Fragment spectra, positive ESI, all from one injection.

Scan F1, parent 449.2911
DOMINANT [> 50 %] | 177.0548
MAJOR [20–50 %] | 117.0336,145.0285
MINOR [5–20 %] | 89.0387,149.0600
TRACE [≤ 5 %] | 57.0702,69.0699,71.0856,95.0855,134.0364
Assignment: C26H41O6+; most likely C26H40O6 as [M+H]+. No structure assigned. Class: Cinnamic acids and derivatives. It comes off at 8.2 min.
Ranked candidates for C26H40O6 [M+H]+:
  16-feruloyloxypalmitic acid, COc1cc(C=CC(=O)OCCCCCCCCCCCCCCCC(=O)O)ccc1O 48%
  COC(=O)CCCCCCCCCCCCCCOC(=O)C=Cc1ccc(O)c(OC)c1 (in silico) 3%
  something else 49%
Fragment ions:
  89.0387: C7H5+
  117.0336: C8H5O+
  145.0285: C9H5O2+
  149.0600: C9H9O2+
  177.0548: C10H9O3+

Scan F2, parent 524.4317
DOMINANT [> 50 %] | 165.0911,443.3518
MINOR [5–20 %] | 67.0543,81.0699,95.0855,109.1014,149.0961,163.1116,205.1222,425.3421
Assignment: The ion is C31H58NO5+. Class: Prenol lipids. It comes off at 8.1 min.
Fragment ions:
  67.0543: C5H7+
  81.0699: C6H9+
  95.0855: C7H11+
  109.1014: C8H13+
  149.0961: C10H13O+
  163.1116: C11H15O+
  165.0911: C10H13O2+
  205.1222: C13H17O2+
  425.3421: C29H45O2+
  443.3518: C29H47O3+

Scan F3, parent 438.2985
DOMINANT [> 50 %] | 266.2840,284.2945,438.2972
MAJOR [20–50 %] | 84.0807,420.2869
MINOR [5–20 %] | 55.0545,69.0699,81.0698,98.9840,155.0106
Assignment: Level 3: C21H44NO6P | [M+H]+ | LPE O-16:1 or isomer. (ether lysophosphatidylethanolamine). It comes off at 7.8 min.
Fragment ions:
  81.0698: C6H9+
  84.0807: C5H10N+
  98.9840: H4O4P+
  155.0106: C3H8O5P+
  266.2840: C18H36N+
  284.2945: C18H38NO+
  420.2869: C21H43NO5P+
  438.2972: C21H45NO6P+ precursor

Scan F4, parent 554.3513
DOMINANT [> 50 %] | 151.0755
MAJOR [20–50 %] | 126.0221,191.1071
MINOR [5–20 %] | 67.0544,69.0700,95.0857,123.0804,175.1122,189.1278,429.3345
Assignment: C30H52NO6S+; most likely C30H51NO6S as [M+H]+. No structure assigned. Class: Prenol lipids. It comes off at 7.2 min.
Ranked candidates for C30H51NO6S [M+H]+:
  Cc1c(O)cc2c(c1C)OC(C)(CCCC(C)CCCC(C)CCCC(C)C(=O)NCCS(=O)(=O)O)CC2 (in silico) 20%
  something else 80%
Fragment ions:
  67.0544: C5H7+
  69.0700: C5H9+
  95.0857: C7H11+
  123.0804: C8H11O+
  126.0221: C2H8NO3S+
  151.0755: C9H11O2+
  175.1122: C12H15O+
  189.1278: C13H17O+
  191.1071: C12H15O2+

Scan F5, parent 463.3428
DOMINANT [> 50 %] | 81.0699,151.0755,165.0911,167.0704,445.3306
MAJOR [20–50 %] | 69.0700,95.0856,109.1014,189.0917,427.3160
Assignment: The ion is C28H47O5+. Class: Prenol lipids. It comes off at 8.2 min.
Fragment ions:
  69.0700: C5H9+
  81.0699: C6H9+
  95.0856: C7H11+
  109.1014: C8H13+
  151.0755: C9H11O2+
  165.0911: C10H13O2+
  167.0704: C9H11O3+
  189.0917: C12H13O2+
  445.3306: C28H45O4+

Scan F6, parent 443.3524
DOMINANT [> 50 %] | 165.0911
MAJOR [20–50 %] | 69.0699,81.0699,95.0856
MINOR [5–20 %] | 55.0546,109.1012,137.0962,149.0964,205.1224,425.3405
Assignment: The ion is C29H47O3+. Class: Prenol lipids. It comes off at 7.6 min.
Fragment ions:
  55.0546: C4H7+
  69.0699: C5H9+
  81.0699: C6H9+
  95.0856: C7H11+
  109.1012: C8H13+
  137.0962: C9H13O+
  149.0964: C10H13O+
  165.0911: C10H13O2+
  205.1224: C13H17O2+
  425.3405: C29H45O2+

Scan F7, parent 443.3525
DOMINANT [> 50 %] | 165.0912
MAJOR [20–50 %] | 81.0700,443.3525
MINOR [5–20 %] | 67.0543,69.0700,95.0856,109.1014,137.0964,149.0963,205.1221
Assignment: The ion is C29H47O3+. Class: Prenol lipids. It comes off at 8.1 min.
Fragment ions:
  67.0543: C5H7+
  69.0700: C5H9+
  81.0700: C6H9+
  95.0856: C7H11+
  109.1014: C8H13+
  137.0964: C9H13O+
  149.0963: C10H13O+
  165.0912: C10H13O2+
  205.1221: C13H17O2+
  443.3525: C29H47O3+ precursor

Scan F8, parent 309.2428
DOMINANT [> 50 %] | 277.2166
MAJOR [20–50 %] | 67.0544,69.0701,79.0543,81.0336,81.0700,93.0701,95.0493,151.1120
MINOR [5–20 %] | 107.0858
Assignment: The ion is C19H33O3+. It comes off at 8.4 min.
Fragment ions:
  67.0544: C5H7+
  69.0701: C5H9+
  79.0543: C6H7+
  81.0336: C5H5O+
  81.0700: C6H9+
  93.0701: C7H9+
  95.0493: C6H7O+
  107.0858: C8H11+
  151.1120: C10H15O+
  277.2166: C18H29O2+

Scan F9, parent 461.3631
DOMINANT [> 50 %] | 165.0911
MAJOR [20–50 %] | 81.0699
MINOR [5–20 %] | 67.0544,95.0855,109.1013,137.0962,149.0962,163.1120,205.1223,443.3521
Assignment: The ion is C29H49O4+. Class: Prenol lipids. It comes off at 8.1 min.
Fragment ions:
  67.0544: C5H7+
  81.0699: C6H9+
  95.0855: C7H11+
  109.1013: C8H13+
  137.0962: C9H13O+
  149.0962: C10H13O+
  163.1120: C11H15O+
  165.0911: C10H13O2+
  205.1223: C13H17O2+
  443.3521: C29H47O3+

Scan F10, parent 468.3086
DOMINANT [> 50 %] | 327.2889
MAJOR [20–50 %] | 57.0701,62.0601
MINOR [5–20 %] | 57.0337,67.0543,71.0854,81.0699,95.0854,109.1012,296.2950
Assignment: LPE 17:0, C22H46NO7P, [M+H]+; lysophosphatidylethanolamine by its class-specific fragments. It comes off at 7.9 min.
Fragment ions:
  57.0337: C3H5O+
  57.0701: C4H9+
  62.0601: C2H8NO+
  67.0543: C5H7+
  71.0854: C5H11+
  81.0699: C6H9+
  95.0854: C7H11+
  109.1012: C8H13+
  296.2950: C19H38NO+
  327.2889: C20H39O3+

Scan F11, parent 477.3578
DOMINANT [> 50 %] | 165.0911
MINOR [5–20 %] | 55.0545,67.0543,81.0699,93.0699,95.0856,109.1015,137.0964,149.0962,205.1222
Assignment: The ion is C29H49O5+. Class: Prenol lipids. It comes off at 8.2 min.
Fragment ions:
  55.0545: C4H7+
  67.0543: C5H7+
  81.0699: C6H9+
  93.0699: C7H9+
  95.0856: C7H11+
  109.1015: C8H13+
  137.0964: C9H13O+
  149.0962: C10H13O+
  165.0911: C10H13O2+
  205.1222: C13H17O2+

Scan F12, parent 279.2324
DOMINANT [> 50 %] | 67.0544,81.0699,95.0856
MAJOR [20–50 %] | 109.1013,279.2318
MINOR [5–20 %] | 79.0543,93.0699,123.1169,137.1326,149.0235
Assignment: The ion is C18H31O2+. Class: Fatty Acyls. It comes off at 7.5 min.
Fragment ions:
  67.0544: C5H7+
  79.0543: C6H7+
  81.0699: C6H9+
  93.0699: C7H9+
  95.0856: C7H11+
  109.1013: C8H13+
  123.1169: C9H15+
  137.1326: C10H17+
  279.2318: C18H31O2+ precursor

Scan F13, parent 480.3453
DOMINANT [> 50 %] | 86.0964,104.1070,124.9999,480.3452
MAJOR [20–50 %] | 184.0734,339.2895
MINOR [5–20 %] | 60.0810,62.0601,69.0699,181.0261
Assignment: Level 3: C24H50NO6P | [M+H]+ | LPC O-16:1 or isomer. It comes off at 7.8 min.
Fragment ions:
  60.0810: C3H10N+
  69.0699: C5H9+
  86.0964: C5H12N+
  104.1070: C5H14NO+
  124.9999: C2H6O4P+
  181.0261: C5H10O5P+
  184.0734: C5H15NO4P+
  339.2895: C21H39O3+
  480.3452: C24H51NO6P+ precursor

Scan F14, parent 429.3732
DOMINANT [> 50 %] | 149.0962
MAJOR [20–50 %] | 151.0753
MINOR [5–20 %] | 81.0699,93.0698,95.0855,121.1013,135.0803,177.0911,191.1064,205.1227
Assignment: The ion is C29H49O2+. Class: Prenol lipids. It comes off at 7.8 min.
Fragment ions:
  81.0699: C6H9+
  93.0698: C7H9+
  95.0855: C7H11+
  121.1013: C9H13+
  135.0803: C9H11O+
  149.0962: C10H13O+
  151.0753: C9H11O2+
  177.0911: C11H13O2+
  191.1064: C12H15O2+
  205.1227: C13H17O2+

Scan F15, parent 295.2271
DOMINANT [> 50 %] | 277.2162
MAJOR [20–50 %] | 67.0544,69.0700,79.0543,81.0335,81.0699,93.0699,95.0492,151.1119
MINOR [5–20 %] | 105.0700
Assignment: The ion is C18H31O3+. It comes off at 7.7 min.
Fragment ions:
  67.0544: C5H7+
  69.0700: C5H9+
  79.0543: C6H7+
  81.0335: C5H5O+
  81.0699: C6H9+
  93.0699: C7H9+
  95.0492: C6H7O+
  105.0700: C8H9+
  151.1119: C10H15O+
  277.2162: C18H29O2+

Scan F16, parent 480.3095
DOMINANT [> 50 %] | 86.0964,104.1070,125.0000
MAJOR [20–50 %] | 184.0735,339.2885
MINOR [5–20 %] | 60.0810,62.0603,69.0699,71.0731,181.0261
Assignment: The ion is C23H47NO7P+. Class: Glycerophospholipids. It comes off at 7.9 min.
Fragment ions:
  60.0810: C3H10N+
  62.0603: C2H8NO+
  69.0699: C5H9+
  86.0964: C5H12N+
  104.1070: C5H14NO+
  125.0000: C2H6O4P+
  181.0261: C5H10O5P+
  184.0735: C5H15NO4P+
  339.2885: C21H39O3+

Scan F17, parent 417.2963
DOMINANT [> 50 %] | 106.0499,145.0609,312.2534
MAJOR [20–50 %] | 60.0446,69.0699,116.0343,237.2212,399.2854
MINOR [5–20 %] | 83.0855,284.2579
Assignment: C21H41N2O6+; most likely C21H40N2O6 as [M+H]+. No structure assigned. Class: Carboxylic acids and derivatives. It comes off at 7.4 min.
Ranked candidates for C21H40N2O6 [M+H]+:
  CCCCCCCCCCCCCC(O)CC(=O)NCC(=O)NC(CO)C(=O)O (in silico) 15%
  CC(C)CCCCCCCCCCC(O)CC(=O)NCC(=O)NC(CO)C(=O)O (in silico) 6%
  something else 79%
Fragment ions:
  60.0446: C2H6NO+
  69.0699: C5H9+
  83.0855: C6H11+
  106.0499: C3H8NO3+
  116.0343: C4H6NO3+
  145.0609: C5H9N2O3+
  237.2212: C16H29O+
  284.2579: C17H34NO2+
  312.2534: C18H34NO3+
  399.2854: C21H39N2O5+

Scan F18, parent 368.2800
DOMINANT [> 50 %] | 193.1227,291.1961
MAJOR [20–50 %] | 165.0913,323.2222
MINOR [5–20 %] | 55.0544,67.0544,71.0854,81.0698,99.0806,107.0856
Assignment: Tentative composition C21H38NO4+. It comes off at 8.1 min.
Fragment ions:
  55.0544: C4H7+
  67.0544: C5H7+
  71.0854: C5H11+
  81.0698: C6H9+
  99.0806: C6H11O+
  107.0856: C8H11+
  165.0913: C10H13O2+
  193.1227: C12H17O2+
  291.1961: C18H27O3+
  323.2222: C19H31O4+

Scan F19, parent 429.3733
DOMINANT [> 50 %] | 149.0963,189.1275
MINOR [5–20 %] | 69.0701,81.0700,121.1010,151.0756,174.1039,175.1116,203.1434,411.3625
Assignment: The ion is C29H49O2+. It comes off at 7.3 min.
Fragment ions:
  69.0701: C5H9+
  81.0700: C6H9+
  121.1010: C9H13+
  149.0963: C10H13O+
  151.0756: C9H11O2+
  175.1116: C12H15O+
  189.1275: C13H17O+
  203.1434: C14H19O+
  411.3625: C29H47O+

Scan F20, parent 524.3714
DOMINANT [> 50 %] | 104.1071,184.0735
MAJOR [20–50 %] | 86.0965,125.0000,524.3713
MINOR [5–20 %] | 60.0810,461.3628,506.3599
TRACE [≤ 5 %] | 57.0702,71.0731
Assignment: lysophosphatidylcholine; LPC 18:0; C26H54NO7P; [M+H]+. It comes off at 8.3 min.
Fragment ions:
  60.0810: C3H10N+
  86.0965: C5H12N+
  104.1071: C5H14NO+
  125.0000: C2H6O4P+
  184.0735: C5H15NO4P+
  506.3599: C26H53NO6P+
  524.3713: C26H55NO7P+ precursor

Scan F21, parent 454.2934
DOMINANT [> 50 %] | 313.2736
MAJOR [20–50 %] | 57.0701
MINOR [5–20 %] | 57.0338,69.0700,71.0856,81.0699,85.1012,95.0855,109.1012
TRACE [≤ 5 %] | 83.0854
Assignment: LPE 16:0, C21H44NO7P, [M+H]+; lysophosphatidylethanolamine by its class-specific fragments. It comes off at 7.6 min.
Fragment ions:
  57.0338: C3H5O+
  57.0701: C4H9+
  69.0700: C5H9+
  71.0856: C5H11+
  81.0699: C6H9+
  83.0854: C6H11+
  85.1012: C6H13+
  95.0855: C7H11+
  109.1012: C8H13+
  313.2736: C19H37O3+

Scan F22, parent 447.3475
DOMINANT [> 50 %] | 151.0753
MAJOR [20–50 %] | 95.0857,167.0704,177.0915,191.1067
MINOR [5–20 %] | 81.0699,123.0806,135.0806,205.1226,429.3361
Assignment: The ion is C28H47O4+. Class: Prenol lipids. It comes off at 8.4 min.
Fragment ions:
  81.0699: C6H9+
  95.0857: C7H11+
  123.0806: C8H11O+
  135.0806: C9H11O+
  151.0753: C9H11O2+
  167.0704: C9H11O3+
  177.0915: C11H13O2+
  191.1067: C12H15O2+
  205.1226: C13H17O2+
  429.3361: C28H45O3+

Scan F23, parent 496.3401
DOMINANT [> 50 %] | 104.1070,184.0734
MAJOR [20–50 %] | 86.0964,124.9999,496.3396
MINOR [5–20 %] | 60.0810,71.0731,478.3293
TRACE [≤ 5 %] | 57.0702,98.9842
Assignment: LPC 16:0, C24H50NO7P, [M+H]+; lysophosphatidylcholine by its class-specific fragments. It comes off at 7.6 min.
Fragment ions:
  60.0810: C3H10N+
  86.0964: C5H12N+
  104.1070: C5H14NO+
  124.9999: C2H6O4P+
  184.0734: C5H15NO4P+
  478.3293: C24H49NO6P+
  496.3396: C24H51NO7P+ precursor

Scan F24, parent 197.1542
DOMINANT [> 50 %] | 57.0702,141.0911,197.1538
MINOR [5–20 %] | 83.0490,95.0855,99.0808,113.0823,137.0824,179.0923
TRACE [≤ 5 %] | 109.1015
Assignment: C12H21O2+; most likely C12H20O2 as [M+H]+. No structure assigned. It comes off at 7.1 min.
Ranked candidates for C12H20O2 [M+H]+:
  2-tert-butyl-5,5-dimethylcyclohexane-1,3-dione, CC1(C)CC(=O)C(C(C)(C)C)C(=O)C1 44%
  5,5-dimethyl-3-(2-methylpropoxy)cyclohex-2-en-1-one, CC(C)COC1=CC(=O)CC(C)(C)C1 6%
  something else 50%
Fragment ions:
  57.0702: C4H9+
  83.0490: C5H7O+
  95.0855: C7H11+
  99.0808: C6H11O+
  109.1015: C8H13+
  141.0911: C8H13O2+
  197.1538: C12H21O2+ precursor

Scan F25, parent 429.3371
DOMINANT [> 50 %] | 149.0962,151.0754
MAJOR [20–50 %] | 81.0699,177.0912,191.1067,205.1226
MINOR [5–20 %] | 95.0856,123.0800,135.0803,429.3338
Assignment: The ion is C28H45O3+. Class: Prenol lipids. It comes off at 7.8 min.
Fragment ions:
  81.0699: C6H9+
  95.0856: C7H11+
  123.0800: C8H11O+
  135.0803: C9H11O+
  149.0962: C10H13O+
  151.0754: C9H11O2+
  177.0912: C11H13O2+
  191.1067: C12H15O2+
  205.1226: C13H17O2+
  429.3338: C28H45O3+ precursor

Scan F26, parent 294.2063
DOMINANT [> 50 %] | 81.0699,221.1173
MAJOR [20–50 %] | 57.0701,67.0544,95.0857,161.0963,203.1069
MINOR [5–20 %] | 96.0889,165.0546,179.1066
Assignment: The ion is C17H28NO3+. It comes off at 7.5 min.
Fragment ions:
  57.0701: C4H9+
  67.0544: C5H7+
  81.0699: C6H9+
  95.0857: C7H11+
  161.0963: C11H13O+
  165.0546: C9H9O3+
  179.1066: C11H15O2+
  221.1173: C13H17O3+

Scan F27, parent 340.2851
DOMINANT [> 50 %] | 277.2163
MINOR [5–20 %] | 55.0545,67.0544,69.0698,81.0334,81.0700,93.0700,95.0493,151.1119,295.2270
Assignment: The ion is C20H38NO3+. It comes off at 7.7 min.
Fragment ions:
  55.0545: C4H7+
  67.0544: C5H7+
  69.0698: C5H9+
  81.0334: C5H5O+
  81.0700: C6H9+
  93.0700: C7H9+
  95.0493: C6H7O+
  151.1119: C10H15O+
  277.2163: C18H29O2+
  295.2270: C18H31O3+

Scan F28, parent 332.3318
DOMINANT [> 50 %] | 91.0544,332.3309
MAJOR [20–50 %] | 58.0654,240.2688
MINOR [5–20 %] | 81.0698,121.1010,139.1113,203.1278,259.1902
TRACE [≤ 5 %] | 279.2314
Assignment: [M]+ of C23H42N: Benzyl-dimethyl-tetradecylammonium, CCCCCCCCCCCCCC[N+](C)(C)Cc1ccccc1, or an isomer much like it. Class: Benzene and substituted derivatives. It comes off at 7.2 min.
Ranked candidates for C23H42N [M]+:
  Benzyl-dimethyl-tetradecylammonium, CCCCCCCCCCCCCC[N+](C)(C)Cc1ccccc1 97%
  something else 3%
Fragment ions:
  58.0654: C3H8N+
  81.0698: C6H9+
  91.0544: C7H7+
  121.1010: C9H13+
  240.2688: C16H34N+
  332.3309: C23H42N+ precursor

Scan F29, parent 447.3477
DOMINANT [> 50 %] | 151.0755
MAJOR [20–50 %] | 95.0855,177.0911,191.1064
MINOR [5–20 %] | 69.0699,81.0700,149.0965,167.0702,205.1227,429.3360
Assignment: The ion is C28H47O4+. Class: Prenol lipids. It comes off at 7.8 min.
Fragment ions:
  69.0699: C5H9+
  81.0700: C6H9+
  95.0855: C7H11+
  149.0965: C10H13O+
  151.0755: C9H11O2+
  167.0702: C9H11O3+
  177.0911: C11H13O2+
  191.1064: C12H15O2+
  205.1227: C13H17O2+
  429.3360: C28H45O3+

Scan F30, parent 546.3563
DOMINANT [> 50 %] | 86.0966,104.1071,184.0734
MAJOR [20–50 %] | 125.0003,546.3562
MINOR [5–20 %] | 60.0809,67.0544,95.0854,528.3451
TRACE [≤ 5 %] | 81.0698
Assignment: Lipid: LPC 20:3 (C28H52NO7P, [M+H]+). It comes off at 7.7 min.
Fragment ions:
  60.0809: C3H10N+
  67.0544: C5H7+
  81.0698: C6H9+
  86.0966: C5H12N+
  95.0854: C7H11+
  104.1071: C5H14NO+
  125.0003: C2H6O4P+
  184.0734: C5H15NO4P+
  528.3451: C28H51NO6P+
  546.3562: C28H53NO7P+ precursor

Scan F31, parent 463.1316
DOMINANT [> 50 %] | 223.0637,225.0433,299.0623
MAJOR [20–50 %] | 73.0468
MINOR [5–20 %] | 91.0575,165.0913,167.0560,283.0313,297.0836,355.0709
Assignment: The ion is C23H22F3N2O3S+. It comes off at 8.5 min.
Fragment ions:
  91.0575: C4H11S+
  297.0836: C17H11F2N2O+
  299.0623: C16H9F2N2O2+
  355.0709: C19H13F2N2OS+

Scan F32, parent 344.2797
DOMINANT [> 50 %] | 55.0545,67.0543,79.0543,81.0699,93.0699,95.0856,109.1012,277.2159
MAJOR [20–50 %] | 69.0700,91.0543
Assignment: The ion is C19H38NO4+. Class: Fatty Acyls. It comes off at 7.6 min.
Fragment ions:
  55.0545: C4H7+
  67.0543: C5H7+
  69.0700: C5H9+
  79.0543: C6H7+
  81.0699: C6H9+
  91.0543: C7H7+
  93.0699: C7H9+
  95.0856: C7H11+
  109.1012: C8H13+
  277.2159: C18H29O2+

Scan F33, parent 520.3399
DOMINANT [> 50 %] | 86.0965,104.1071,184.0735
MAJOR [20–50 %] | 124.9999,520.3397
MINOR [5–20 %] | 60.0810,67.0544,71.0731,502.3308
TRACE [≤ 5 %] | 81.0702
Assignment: LPC 18:2, C26H50NO7P, [M+H]+; lysophosphatidylcholine by its class-specific fragments. It comes off at 7.4 min.
Fragment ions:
  60.0810: C3H10N+
  67.0544: C5H7+
  86.0965: C5H12N+
  104.1071: C5H14NO+
  124.9999: C2H6O4P+
  184.0735: C5H15NO4P+
  502.3308: C26H49NO6P+
  520.3397: C26H51NO7P+ precursor

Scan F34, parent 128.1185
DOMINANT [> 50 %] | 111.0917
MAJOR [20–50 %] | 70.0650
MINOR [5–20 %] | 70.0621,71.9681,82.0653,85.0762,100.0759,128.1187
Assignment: C6H14N3+; most likely C6H13N3 as [M+H]+. No structure assigned. It comes off at 7.9 min.
Ranked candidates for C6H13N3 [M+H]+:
  2-(2-methyl-4,5-dihydroimidazol-1-yl)ethanamine, CC1=NCCN1CCN 6%
  (2-methyl-1,4,5,6-tetrahydropyrimidin-6-yl)methanamine, CC1=NCCC(CN)N1 5%
  something else 89%
Fragment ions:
  70.0650: C4H8N+
  82.0653: C5H8N+
  85.0762: C4H9N2+
  111.0917: C6H11N2+
  128.1187: C6H14N3+ precursor

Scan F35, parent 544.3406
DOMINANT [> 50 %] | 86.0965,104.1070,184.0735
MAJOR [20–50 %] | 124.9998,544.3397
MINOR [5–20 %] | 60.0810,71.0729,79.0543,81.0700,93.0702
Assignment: [M+H]+ of LPC 20:4, C28H50NO7P (rule-based lipid annotation). It comes off at 7.4 min.
Fragment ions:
  60.0810: C3H10N+
  79.0543: C6H7+
  81.0700: C6H9+
  86.0965: C5H12N+
  93.0702: C7H9+
  104.1070: C5H14NO+
  124.9998: C2H6O4P+
  184.0735: C5H15NO4P+
  544.3397: C28H51NO7P+ precursor

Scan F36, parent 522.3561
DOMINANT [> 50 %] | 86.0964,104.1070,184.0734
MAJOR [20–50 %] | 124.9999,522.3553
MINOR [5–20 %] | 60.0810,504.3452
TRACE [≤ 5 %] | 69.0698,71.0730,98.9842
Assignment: [M+H]+ of LPC 18:1, C26H52NO7P (rule-based lipid annotation). It comes off at 7.8 min.
Fragment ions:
  60.0810: C3H10N+
  86.0964: C5H12N+
  104.1070: C5H14NO+
  124.9999: C2H6O4P+
  184.0734: C5H15NO4P+
  504.3452: C26H51NO6P+
  522.3553: C26H53NO7P+ precursor

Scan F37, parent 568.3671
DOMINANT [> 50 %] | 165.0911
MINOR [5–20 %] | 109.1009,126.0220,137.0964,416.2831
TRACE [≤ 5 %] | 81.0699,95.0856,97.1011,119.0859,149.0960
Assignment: C31H54NO6S+; most likely C31H53NO6S as [M+H]+. No structure assigned. Class: Prenol lipids. It comes off at 8.1 min.
Ranked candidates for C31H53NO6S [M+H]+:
  Cc1c(C)c2c(c(C)c1O)CCC(C)(CCCC(C)CCCC(C)CCCC(C)C(=O)NCCS(=O)(=O)O)O2 (in silico) 19%
  something else 81%
Fragment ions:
  81.0699: C6H9+
  95.0856: C7H11+
  109.1009: C8H13+
  126.0220: C2H8NO3S+
  137.0964: C9H13O+
  165.0911: C10H13O2+
  416.2831: C22H42NO4S+

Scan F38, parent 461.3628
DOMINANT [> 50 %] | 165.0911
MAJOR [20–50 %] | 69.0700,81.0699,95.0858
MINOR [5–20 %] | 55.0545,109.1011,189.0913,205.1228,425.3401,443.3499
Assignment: The ion is C29H49O4+. Class: Prenol lipids. It comes off at 7.6 min.
Fragment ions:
  55.0545: C4H7+
  69.0700: C5H9+
  81.0699: C6H9+
  95.0858: C7H11+
  109.1011: C8H13+
  165.0911: C10H13O2+
  189.0913: C12H13O2+
  205.1228: C13H17O2+
  425.3401: C29H45O2+

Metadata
Source: Mus musculus
Mass spectrometer: Q Exactive
Data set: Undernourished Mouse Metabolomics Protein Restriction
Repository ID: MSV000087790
